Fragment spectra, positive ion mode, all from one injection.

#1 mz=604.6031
strong (>30%): 264.2682 [C18H34N+] 265.2715 266.2752
medium (5-30%): 236.2369 [C16H30N+] 237.2402 238.2446 252.2674 [C17H34N+] 253.2718 282.2791 [C18H36NO+] 283.2821 284.2855 588.6014
weak (<5%): 254.2750
-> Fragments are those of a ceramide. Mass fits Cer 18:1;O2/22:0, C40H79NO3, as [M+H-H2O]+. Eluted at 1987 s.

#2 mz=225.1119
strong (>30%): 55.0177 [C3H3O+] 81.0696 [C6H9+] 105.0331 [C7H5O+]
medium (5-30%): 57.0697 [C4H9+] 79.0539 [C6H7+]
weak (<5%): 95.0852 147.0436 [C9H7O2+]
-> Composition C12H17O4+; not identified further. Estimated probability 0.99. Eluted at 1986 s.

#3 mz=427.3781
strong (>30%): 203.1275 [C10H19O4+] 204.1309
medium (5-30%): 57.0697 [C4H9+] 71.0852 [C5H11+] 121.1008 [C9H13+] 122.1041 139.1114 [C9H15O+] 140.1148
weak (<5%): 72.0886 81.0696
-> C26H51O4+; most likely C26H50O4 as [M+H]+. No structure assigned. Class: Fatty Acyls. Estimated probability 0.99. Eluted at 1992 s.
Chance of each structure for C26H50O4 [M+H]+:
  bis (2ethylhexyl) sebacate, CCCCC(CC)COC(=O)CCCCCCCCC(=O)OCC(CC)CCCC 0.30
  Dioctyl sebacate, CCCCCCCCOC(=O)CCCCCCCCC(=O)OCCCCCCCC 0.18
  bis(6-methylheptyl) decanedioate, CC(C)CCCCCOC(=O)CCCCCCCCC(=O)OCCCCCC(C)C 0.05
  bis(2-ethylhexyl) 2-ethyloctanedioate, CCCCC(CC)COC(=O)CCCCCC(CC)C(=O)OCC(CC)CCCC 0.04
  other 0.43

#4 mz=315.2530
strong (>30%): 91.0539 [C7H7+] 121.1007 [C9H13+] 139.1112 [C9H15O+] 185.1165 [C10H17O3+] 203.1271 [C10H19O4+]
medium (5-30%): 55.0177 [C3H3O+] 57.0697 [C4H9+] 69.0696 [C5H9+] 71.0852 [C5H11+] 81.0696 [C6H9+] 92.0572 97.0647 [C6H9O+] 97.1009 [C7H13+] 149.0590
-> C18H35O4+; most likely C18H34O4 as [M+H]+. No structure assigned. Estimated probability 1.00. Eluted at 1979 s.
Chance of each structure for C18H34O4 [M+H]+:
  Dibutyl sebacate, CCCCOC(=O)CCCCCCCCC(=O)OCCCC 0.30
  10-octoxy-10-oxodecanoic acid, CCCCCCCCOC(=O)CCCCCCCCC(=O)O 0.06
  bis(2-methylpropyl) decanedioate, CC(C)COC(=O)CCCCCCCCC(=O)OCC(C)C 0.04
  other 0.60

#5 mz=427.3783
strong (>30%): 165.0905 [C10H13O2+] 203.1268 [C10H19O4+] 204.1302
medium (5-30%): 57.0695 [C4H9+] 71.0852 [C5H11+] 73.0465 139.1111 [C9H15O+] 140.1145 149.0952 [C10H13O+] 163.1111 [C11H15O+] 185.1165 [C10H17O3+] 186.1201 187.1218 359.0266
-> C26H51O4+; most likely C26H50O4 as [M+H]+. No structure assigned. Class: Fatty Acyls. Estimated probability 0.98. Eluted at 1981 s.
Chance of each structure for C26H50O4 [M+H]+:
  Dioctyl sebacate, CCCCCCCCOC(=O)CCCCCCCCC(=O)OCCCCCCCC 0.25
  bis (2ethylhexyl) sebacate, CCCCC(CC)COC(=O)CCCCCCCCC(=O)OCC(CC)CCCC 0.22
  bis(6-methylheptyl) decanedioate, CC(C)CCCCCOC(=O)CCCCCCCCC(=O)OCCCCCC(C)C 0.04
  other 0.49

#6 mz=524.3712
strong (>30%): 104.1067 [C5H14NO+] 184.0732 [C5H15NO4P+]
medium (5-30%): 506.3640 524.3738 [C26H55NO7P+ (precursor)]
weak (<5%): 86.0962
-> Level 3: LPC 18:0 | C26H54NO7P | [M+H]+. Branching and the place of the chain on the backbone are not determined. Eluted at 1971 s.

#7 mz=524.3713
strong (>30%): 104.1067 [C5H14NO+] 184.0730 [C5H15NO4P+]
medium (5-30%): 506.3607 [C26H53NO6P+] 524.3724 [C26H55NO7P+ (precursor)]
weak (<5%): 86.0964 [C5H12N+]
-> LPC 18:0, C26H54NO7P, [M+H]+; lysophosphatidylcholine by its class-specific fragments. Eluted at 1983 s.

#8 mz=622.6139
strong (>30%): 236.2366 [C16H30N+] 264.2679 [C18H34N+]
medium (5-30%): 250.2524 [C17H32N+] 252.2680 [C17H34N+] 254.2468 [C16H32NO+] 282.2786 [C18H36NO+] 604.6010 [C40H78NO2+]
weak (<5%): 224.2366 [C15H30N+] 586.5912
-> Fragments are those of a ceramide. Mass fits Cer 40:1;O2, C40H79NO3, as [M+H]+. Eluted at 1983 s.

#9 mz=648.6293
strong (>30%): 264.2683 [C18H34N+] 265.2717 266.2751
medium (5-30%): 252.2685 [C17H34N+] 253.2718 282.2790 [C18H36NO+] 283.2824 284.2859 632.6255
weak (<5%): 184.0728 614.6178
-> Head-group and chain ions give ceramide: Cer 18:1;O2/24:1, C42H81NO3, [M+H]+. Eluted at 1975 s.

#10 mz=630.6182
strong (>30%): 262.2525 [C18H32N+] 263.2560 264.2682 [C18H34N+] 265.2716
medium (5-30%): 250.2526 [C17H32N+] 251.2560 252.2682 [C17H34N+] 280.2633 [C18H34NO+] 281.2665 282.2791 [C18H36NO+] 283.2823
weak (<5%): 253.2713 613.6162
-> Level 3: Cer 42:2;O2 | C42H81NO3 | [M+H-H2O]+. Sum composition; the individual chains are not resolved. Eluted at 1992 s.

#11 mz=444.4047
strong (>30%): 185.1169 [C10H17O3+] 203.1275 [C10H19O4+]
medium (5-30%): 57.0699 [C4H9+] 71.0855 [C5H11+] 121.1010 [C9H13+] 139.1115 [C9H15O+]
-> Composition C26H54NO4+; not identified further. Class: Fatty Acyls. Estimated probability 1.00. Eluted at 1975 s.

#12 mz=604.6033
strong (>30%): 236.2372 [C16H30N+] 264.2686 [C18H34N+]
medium (5-30%): 250.2529 [C17H32N+] 252.2686 [C17H34N+] 254.2481 [C16H32NO+] 282.2794 [C18H36NO+] 604.6030 [C40H78NO2+ (precursor)]
weak (<5%): 224.2373
-> ceramide; Cer 40:1;O2; C40H79NO3; [M+H-H2O]+. Eluted at 1984 s.

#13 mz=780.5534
strong (>30%): 146.9816 [C2H5NaO4P+] 184.0731 597.4850
medium (5-30%): 86.0964 [C5H12N+] 575.5027 [C37H67O4+] 721.4771 [C39H71NaO8P+] 780.5508 [C42H80NNaO8P+ (precursor)]
weak (<5%): 656.6238
-> Composition C42H80NNaO8P+; not identified further. Class: Glycerophospholipids. Estimated probability 0.99. Eluted at 1990 s.

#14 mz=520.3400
strong (>30%): 104.1067 [C5H14NO+] 184.0731 [C5H15NO4P+]
medium (5-30%): 86.0962 [C5H12N+] 102.1274 [C6H16N+] 520.3417 [C26H51NO7P+ (precursor)]
weak (<5%): 85.1010 159.0650 [C7H11O4+] 168.9924 264.2672 [C18H34N+] 312.1395 502.3263
-> lysophosphatidylcholine; LPC 18:2; C26H50NO7P; [M+H]+. Eluted at 1984 s.

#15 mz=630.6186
strong (>30%): 264.2682 [C18H34N+]
medium (5-30%): 252.2684 [C17H34N+] 282.2789 [C18H36NO+]
weak (<5%): 262.2515 630.6179 [C42H80NO2+ (precursor)]
-> Level 3: Cer 18:1;O2/24:1 | C42H81NO3 | [M+H-H2O]+. Eluted at 1987 s.

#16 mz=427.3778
strong (>30%): 165.0907 [C10H13O2+] 185.1167 [C10H17O3+] 204.1310
medium (5-30%): 57.0698 [C4H9+] 71.0853 [C5H11+] 73.0467 121.1006 [C9H13+] 139.1115 [C9H15O+] 140.1149 163.1112 [C11H15O+] 186.1200 203.1272 [C10H19O4+] 205.1344 359.0282
-> C26H51O4+; most likely C26H50O4 as [M+H]+. No structure assigned. Class: Fatty Acyls. Estimated probability 0.98. Eluted at 1994 s.
Chance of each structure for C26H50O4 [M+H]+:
  Dioctyl sebacate, CCCCCCCCOC(=O)CCCCCCCCC(=O)OCCCCCCCC 0.25
  bis (2ethylhexyl) sebacate, CCCCC(CC)COC(=O)CCCCCCCCC(=O)OCC(CC)CCCC 0.22
  bis(6-methylheptyl) decanedioate, CC(C)CCCCCOC(=O)CCCCCCCCC(=O)OCCCCCC(C)C 0.04
  other 0.49

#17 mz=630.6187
strong (>30%): 264.2682 [C18H34N+] 265.2716 266.2753
medium (5-30%): 252.2682 [C17H34N+] 253.2715 282.2790 [C18H36NO+] 283.2822 284.2863 614.6179
-> Head-group and chain ions give ceramide: Cer 18:1;O2/24:1, C42H81NO3, [M+H-H2O]+. Eluted at 1975 s.

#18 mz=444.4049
strong (>30%): 185.1173 [C10H17O3+] 203.1279 [C10H19O4+]
medium (5-30%): 57.0699 [C4H9+] 71.0855 [C5H11+] 121.1011 [C9H13+] 139.1118 [C9H15O+]
-> C26H54NO4+; most likely C26H50O4 as [M+NH4]+. No structure assigned. Class: Fatty Acyls. Estimated probability 0.96. Eluted at 1988 s.
Chance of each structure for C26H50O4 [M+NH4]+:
  bis (2ethylhexyl) sebacate, CCCCC(CC)COC(=O)CCCCCCCCC(=O)OCC(CC)CCCC 0.22
  Dioctyl sebacate, CCCCCCCCOC(=O)CCCCCCCCC(=O)OCCCCCCCC 0.08
  other 0.70

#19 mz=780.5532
strong (>30%): 146.9816 [C2H5NaO4P+] 184.0730 597.4836
medium (5-30%): 86.0963 [C5H12N+] 575.5016 [C37H67O4+] 721.4756 [C39H71NaO8P+] 780.5500 [C42H80NNaO8P+ (precursor)]
-> Composition C42H80NNaO8P+; not identified further. Class: Glycerophospholipids. Estimated probability 0.99. Eluted at 1977 s.

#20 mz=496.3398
strong (>30%): 104.1066 [C5H14NO+] 184.0727 [C5H15NO4P+]
medium (5-30%): 105.1099 185.0756 314.2802 441.2070
weak (<5%): 72.0744 72.9097 127.8756 132.0851
-> [M+H]+ of LPC 16:0, C24H50NO7P (rule-based lipid annotation). Eluted at 1985 s.

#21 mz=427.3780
strong (>30%): 139.1111 [C9H15O+] 185.1165 [C10H17O3+] 186.1199 203.1270 [C10H19O4+] 204.1305
medium (5-30%): 57.0697 [C4H9+] 71.0852 [C5H11+] 81.0695 [C6H9+] 121.1006 [C9H13+] 122.1041 140.1145
weak (<5%): 72.0886 157.1212
-> C26H51O4+; most likely C26H50O4 as [M+H]+. No structure assigned. Class: Fatty Acyls. Estimated probability 0.99. Eluted at 1980 s.
Chance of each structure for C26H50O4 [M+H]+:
  bis (2ethylhexyl) sebacate, CCCCC(CC)COC(=O)CCCCCCCCC(=O)OCC(CC)CCCC 0.10
  Dioctyl sebacate, CCCCCCCCOC(=O)CCCCCCCCC(=O)OCCCCCCCC 0.10
  bis(6-methylheptyl) decanedioate, CC(C)CCCCCOC(=O)CCCCCCCCC(=O)OCCCCCC(C)C 0.03
  other 0.77

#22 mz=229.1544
strong (>30%): 69.0697 [C5H9+] 100.0753 [C5H10NO+]
medium (5-30%): 55.0543 [C4H7+] 73.0645 [C4H9O+] 83.0854 [C6H11+] 88.0755 [C4H10NO+] 95.0851 [C7H11+] 101.9254 108.0444 [C6H6NO+] 114.0910 [C6H12NO+] 115.0749 [C6H11O2+] 151.0383 166.1853 229.1557 [C11H21N2O3+ (precursor)]
-> Ion formula probably C11H21N2O3+. Estimated probability 0.81. Eluted at 1986 s.

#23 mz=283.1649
strong (>30%): 88.0754 [C4H10NO+] 142.0859 [C7H12NO2+]
medium (5-30%): 55.0178 [C3H3O+]
-> Ion formula probably C14H23N2O4+. Estimated probability 0.74. Eluted at 1982 s.

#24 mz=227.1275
strong (>30%): 55.0542 [C4H7+] 83.0854 [C6H11+]
medium (5-30%): 55.0178 [C3H3O+] 73.0283 [C3H5O2+] 100.1119
weak (<5%): 57.0700 69.0698 [C5H9+]
-> C12H19O4+; most likely C12H18O4 as [M+H]+. No structure assigned. Estimated probability 0.98. Eluted at 1978 s.
Chance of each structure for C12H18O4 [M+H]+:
  1,6-Bis(acryloyloxy)hexane, C=CC(=O)OCCCCCCOC(=O)C=C 0.49
  (3-methyl-5-prop-2-enoyloxypentyl) prop-2-enoate, C=CC(=O)OCCC(C)CCOC(=O)C=C 0.07
  2-prop-2-enoyloxyhexyl prop-2-enoate, C=CC(=O)OCC(CCCC)OC(=O)C=C 0.04
  5-prop-2-enoyloxyhexyl prop-2-enoate, C=CC(=O)OCCCCC(C)OC(=O)C=C 0.04
  other 0.36

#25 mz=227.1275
strong (>30%): 55.0541 [C4H7+] 83.0852 [C6H11+]
medium (5-30%): 55.0177 [C3H3O+] 73.0281 [C3H5O2+] 100.1116
weak (<5%): 57.0698 69.0696 81.0698 95.0853
-> C12H19O4+; most likely C12H18O4 as [M+H]+. No structure assigned. Estimated probability 0.98. Eluted at 1989 s.
Chance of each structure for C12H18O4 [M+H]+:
  1,6-Bis(acryloyloxy)hexane, C=CC(=O)OCCCCCCOC(=O)C=C 0.49
  (3-methyl-5-prop-2-enoyloxypentyl) prop-2-enoate, C=CC(=O)OCCC(C)CCOC(=O)C=C 0.07
  2-prop-2-enoyloxyhexyl prop-2-enoate, C=CC(=O)OCC(CCCC)OC(=O)C=C 0.04
  5-prop-2-enoyloxyhexyl prop-2-enoate, C=CC(=O)OCCCCC(C)OC(=O)C=C 0.04
  other 0.36

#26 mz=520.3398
strong (>30%): 104.1068 [C5H14NO+] 184.0732 [C5H15NO4P+]
medium (5-30%): 102.1277 [C6H16N+] 520.3430 [C26H51NO7P+ (precursor)]
weak (<5%): 86.0964 [C5H12N+] 264.2693 502.3296 [C26H49NO6P+]
-> Lipid: LPC 18:2 (C26H50NO7P, [M+H]+). Eluted at 1972 s.

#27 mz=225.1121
strong (>30%): 55.0178 [C3H3O+] 81.0697 [C6H9+] 105.0332 [C7H5O+]
medium (5-30%): 79.0540 [C6H7+]
weak (<5%): 57.0698 68.9971 147.0439
-> Composition C12H17O4+; not identified further. Estimated probability 0.99. Eluted at 1974 s.

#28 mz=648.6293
strong (>30%): 264.2681 [C18H34N+]
medium (5-30%): 252.2682 [C17H34N+] 282.2789 [C18H36NO+] 630.6185 [C42H80NO2+]
weak (<5%): 262.2522
-> Lipid: Cer 18:1;O2/24:1 (C42H81NO3, [M+H]+). Eluted at 1987 s.

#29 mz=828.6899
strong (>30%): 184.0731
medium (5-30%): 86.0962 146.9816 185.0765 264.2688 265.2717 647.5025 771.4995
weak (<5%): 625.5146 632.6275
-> No annotation. Eluted at 1973 s.

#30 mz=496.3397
strong (>30%): 104.1066 [C5H14NO+] 184.0731 [C5H15NO4P+]
medium (5-30%): 86.0961 [C5H12N+] 496.3425 [C24H51NO7P+ (precursor)]
weak (<5%): 440.2078 478.3327
-> Level 3: LPC 16:0 | C24H50NO7P | [M+H]+. Eluted at 1980 s.

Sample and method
Sample origin: Homo sapiens
Instrument: Orbitrap Eclipse
Material: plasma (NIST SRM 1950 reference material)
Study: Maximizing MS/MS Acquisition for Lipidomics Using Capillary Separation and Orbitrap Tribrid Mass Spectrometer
Tags: lipidomics, nanoLC, tribrid instrument
Accession: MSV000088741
